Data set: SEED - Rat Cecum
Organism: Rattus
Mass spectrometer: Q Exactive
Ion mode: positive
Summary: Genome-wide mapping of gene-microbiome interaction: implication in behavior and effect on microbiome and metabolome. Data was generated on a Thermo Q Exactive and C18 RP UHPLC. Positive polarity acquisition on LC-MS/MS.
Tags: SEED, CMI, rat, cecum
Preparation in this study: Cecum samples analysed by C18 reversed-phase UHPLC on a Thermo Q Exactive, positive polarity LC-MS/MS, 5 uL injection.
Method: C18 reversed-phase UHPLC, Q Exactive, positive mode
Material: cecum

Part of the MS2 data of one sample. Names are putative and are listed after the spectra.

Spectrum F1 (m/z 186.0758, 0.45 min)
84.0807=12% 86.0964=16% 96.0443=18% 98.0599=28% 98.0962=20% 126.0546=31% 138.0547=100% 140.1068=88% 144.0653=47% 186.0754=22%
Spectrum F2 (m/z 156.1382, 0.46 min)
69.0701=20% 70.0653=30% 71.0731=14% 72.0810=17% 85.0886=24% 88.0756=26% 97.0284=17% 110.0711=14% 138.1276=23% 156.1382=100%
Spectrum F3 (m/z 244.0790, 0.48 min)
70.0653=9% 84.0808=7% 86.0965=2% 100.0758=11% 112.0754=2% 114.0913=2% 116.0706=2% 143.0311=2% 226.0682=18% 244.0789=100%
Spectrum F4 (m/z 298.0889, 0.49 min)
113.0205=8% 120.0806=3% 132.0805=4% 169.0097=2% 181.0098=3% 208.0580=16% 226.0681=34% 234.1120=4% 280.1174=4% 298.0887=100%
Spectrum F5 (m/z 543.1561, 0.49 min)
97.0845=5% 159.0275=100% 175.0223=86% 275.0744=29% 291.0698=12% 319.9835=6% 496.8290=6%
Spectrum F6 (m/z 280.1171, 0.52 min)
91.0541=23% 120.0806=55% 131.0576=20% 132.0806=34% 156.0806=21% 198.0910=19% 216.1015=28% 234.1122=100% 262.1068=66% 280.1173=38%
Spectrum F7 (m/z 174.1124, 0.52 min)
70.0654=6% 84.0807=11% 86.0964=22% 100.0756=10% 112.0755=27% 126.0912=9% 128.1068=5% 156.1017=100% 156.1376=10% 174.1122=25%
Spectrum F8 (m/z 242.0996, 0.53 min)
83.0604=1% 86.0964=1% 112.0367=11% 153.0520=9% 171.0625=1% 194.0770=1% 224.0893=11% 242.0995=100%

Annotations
F1 (186.0758): Composition C8H12NO4+; not identified further. Confidence 1.00.
Peak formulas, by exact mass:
- 84.0807 C5H10N+
- 86.0964 C5H12N+ (loss of C3O4)
- 96.0443 C5H6NO+ (loss of C3H6O3)
- 98.0599 C5H8NO+ (loss of C3H4O3)
- 98.0962 C6H12N+ (loss of C2O4)
- 126.0546 C6H8NO2+ (loss of C2H4O2)
- 138.0547 C7H8NO2+ (loss of CH4O2)
- 144.0653 C6H10NO3+ (loss of C2H2O)
- 186.0754 C8H12NO4+ precursor
F2 (156.1382): Composition C9H18NO+; not identified further. Confidence 0.95.
Peak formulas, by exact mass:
- 69.0701 C5H9+ (loss of C4H9NO)
- 70.0653 C4H8N+ (loss of C5H10O)
- 72.0810 C4H10N+ (loss of C5H8O)
- 88.0756 C4H10NO+ (loss of C5H8)
- 138.1276 C9H16N+ (loss of H2O)
- 156.1382 C9H18NO+ precursor
F3 (244.0790): Composition C8H15NNaO6+; not identified further. Another ion of the same compound would help confirm this.
Peak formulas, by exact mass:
- 70.0653 C4H8N+
- 84.0808 C5H10N+
- 86.0965 C5H12N+
- 100.0758 C5H10NO+
- 112.0754 C6H10NO+
- 114.0913 C6H12NO+
- 116.0706 C5H10NO2+
- 143.0311 C4H8NaO4+
- 226.0682 C8H13NNaO5+ (loss of H2O)
- 244.0789 C8H15NNaO6+ precursor
F4 (298.0889): C11H17NNaO7+; most likely C11H17NO7 as [M+Na]+. No structure assigned.
Ranked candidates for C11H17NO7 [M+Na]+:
- CC(O)=NC1C2OCC(O2)C(O)C1OC(C)C(=O)O (48%)
- CC(=O)NC1C2COC(O2)C(O)C1OC(C)C(=O)O (5%)
- none of these (47%)
Peak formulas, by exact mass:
- 113.0205 C3H6NaO3+
- 120.0806 C8H10N+
- 132.0805 C9H10N+
- 169.0097 C5H6NaO5+
- 181.0098 C6H6NaO5+
- 208.0580 C8H11NNaO4+ (loss of C3H6O3)
- 226.0681 C8H13NNaO5+ (loss of C3H4O2)
- 298.0887 C11H17NNaO7+ precursor
F5 (543.1561): No confident match or formula.
F6 (280.1171): Composition C14H18NO5+; not identified further.
Ranked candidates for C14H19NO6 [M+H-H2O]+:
- O=C(O)C(Cc1ccccc1)NCC(=O)C(O)C(O)CO (27%)
- O=C(O)C(Cc1ccccc1)NCC1(O)OCC(O)C1O (11%)
- none of these (62%)
Peak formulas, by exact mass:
- 91.0541 C7H7+
- 120.0806 C8H10N+
- 132.0806 C9H10N+
- 156.0806 C11H10N+
- 198.0910 C13H12NO+ (loss of CH6O4)
- 216.1015 C13H14NO2+ (loss of CH2O2 + H2O)
- 234.1122 C13H16NO3+ (loss of CH2O2)
- 262.1068 C14H16NO4+ (loss of H2O)
- 280.1173 C14H18NO5+ precursor
F7 (174.1124): C8H16NO3+; most likely C8H15NO3 as [M+H]+. No structure assigned. Confidence 0.96.
Peak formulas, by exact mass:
- 70.0654 C4H8N+
- 84.0807 C5H10N+ (loss of C3H6O3)
- 86.0964 C5H12N+ (loss of C3H4O3)
- 100.0756 C5H10NO+ (loss of C3H6O2)
- 112.0755 C6H10NO+ (loss of C2H6O2)
- 126.0912 C7H12NO+ (loss of CH4O2)
- 128.1068 C7H14NO+ (loss of CH2O2)
- 156.1017 C8H14NO2+ (loss of H2O)
- 174.1122 C8H16NO3+ precursor
F8 (242.0996): [M+Na]+ of pantothenic acid (C9H17NO5); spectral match. CC(C)(CO)C(O)C(=O)NCCC(=O)O.
Peak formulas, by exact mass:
- 112.0367 C3H7NNaO2+
- 153.0520 C6H10NaO3+ (loss of C3H7NO2)
- 171.0625 C6H12NaO4+ (loss of C3H5NO)
- 224.0893 C9H15NNaO4+ (loss of H2O)
- 242.0995 C9H17NNaO5+ precursor
